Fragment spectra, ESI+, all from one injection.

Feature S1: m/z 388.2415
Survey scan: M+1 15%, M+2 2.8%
60.081 11
84.081 24
86.096 22
88.112 38
120.892 11
123.117 14
144.102 33
184.169 999 = C11H22NO+
185.174 27
388.236 54 = precursor
Which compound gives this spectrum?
Formula C22H33N3OS ([M+H]+), rings plus double bonds: 8. No structure assigned. tR 0.9 min. Collision energy 30.

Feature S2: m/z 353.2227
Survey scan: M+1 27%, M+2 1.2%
162.128 999 = C11H16N+
163.131 33
190.086 76 = C11H12NO2+
244.157 532 = C15H20N2O+•
245.160 21
262.167 22
294.185 60 = C20H24NO+
322.180 26
335.213 57
353.222 89 = precursor
What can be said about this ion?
Ion formula C22H29N2O2+; adduct and structure open. (p = 1.00). tR 0.9 min. Collision energy 30.

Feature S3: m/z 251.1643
89.059 999
98.097 149
101.096 271 = C6H13O+
109.101 143 = C8H13+
123.080 201 = C8H11O+
127.111 132 = C8H15O+
133.086 307
173.132 155 = C13H17+
191.143 182 = C13H19O+
251.161 213 = precursor
Best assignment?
Likely formula C15H22O3 ([M+H]+, ion C15H23O3+). (p = 0.93). tR 0.9 min. Collision energy 30.
Possible structures for C15H22O3 [M+H]+ (probability): 0.26 CC=CC(=O)C1C(C)C(OC(C)=O)C=CC1(C)C; 0.06 C=C1C(OC(C)=O)CCC(C)(C)C1C=CC(C)=O; 0.04 C#CC(O)C1CCC(C)=C(COC(C)=O)C1(C)C; 0.64 none of these

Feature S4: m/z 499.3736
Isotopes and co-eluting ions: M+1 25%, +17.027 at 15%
102.091 49 = C5H12NO+
116.107 543 = C6H14NO+
123.117 44 = C9H15+
184.169 209 = C11H22NO+
198.184 58 = C12H24NO+
302.196 77 = C15H28NO5+
399.286 80 = C21H39N2O5+
424.058 23
445.447 24
499.374 999 = precursor
Which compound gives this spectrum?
Likely formula C27H50N2O6 ([M+H]+, ion C27H51N2O6+). (p = 0.93). tR 0.9 min. Collision energy 30.

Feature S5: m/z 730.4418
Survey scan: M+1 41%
104.107 47 = C5H14NO+
126.050 47
130.907 42
184.073 999 = C5H15NO4P+
184.169 521 = C11H22NO+
316.238 505
419.662 44
708.494 42
714.836 54
Best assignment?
Formula only (level 4): ion C41H65NO8P+; adduct uncertain. tR 1.0 min. Collision energy 30.

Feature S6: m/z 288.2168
69.070 99 = C5H9+
88.076 119
100.112 240
106.086 266
113.096 137 = C7H13O+
118.122 999
135.117 140 = C10H15+
153.127 726 = C10H17O+
171.138 139 = C10H19O2+
193.158 113 = C13H21O+
Best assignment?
Ion formula C15H30NO4+; adduct and structure open. (p = 0.99). tR 1.0 min. Collision energy 30.

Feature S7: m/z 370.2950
88.112 999 = C5H14N+
102.127 318 = C6H16N+
123.116 274 = C9H15+
274.275 310
What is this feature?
Ion formula C21H40NO4+; adduct and structure open. (p = 0.93). tR 1.0 min. Collision energy 30.

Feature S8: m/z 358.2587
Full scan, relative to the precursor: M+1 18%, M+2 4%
88.112 48 = C5H14N+
101.023 40 = C4H5O3+
102.091 43 = C5H12NO+
123.117 56 = C9H15+
184.170 37 = C11H22NO+
201.113 58 = C10H17O4+
218.138 237 = C10H20NO4+
258.170 835 = C13H24NO4+
259.174 50
358.259 999 = precursor
Which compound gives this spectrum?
Likely formula C19H35NO5 ([M+H]+, ion C19H36NO5+). (p = 0.93). tR 1.0 min. Collision energy 30.
Possible structures for C19H35NO5 [M+H]+ (probability): 0.16 CCC(CC)(C(=O)OC)C(=O)OCCN1C(C)(C)CC(O)CC1(C)C; 0.13 CCCCOC(=O)CCC(=O)OCCN1C(C)(C)CC(O)CC1(C)C (in silico); 0.71 none of these

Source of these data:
Sample origin: Caenorhabditis elegans
Instrument: Thermo Orbitrap ID-X Tribrid
Medium: NGM plates with OP50, 51 mM NaCl
Material: whole worms (day 1 adults)
Genotype: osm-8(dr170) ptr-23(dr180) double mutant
Time: day 1 adult
Method: positive mode lipidomics, C18
Run details: sample source: C.Elegans tissue
Study: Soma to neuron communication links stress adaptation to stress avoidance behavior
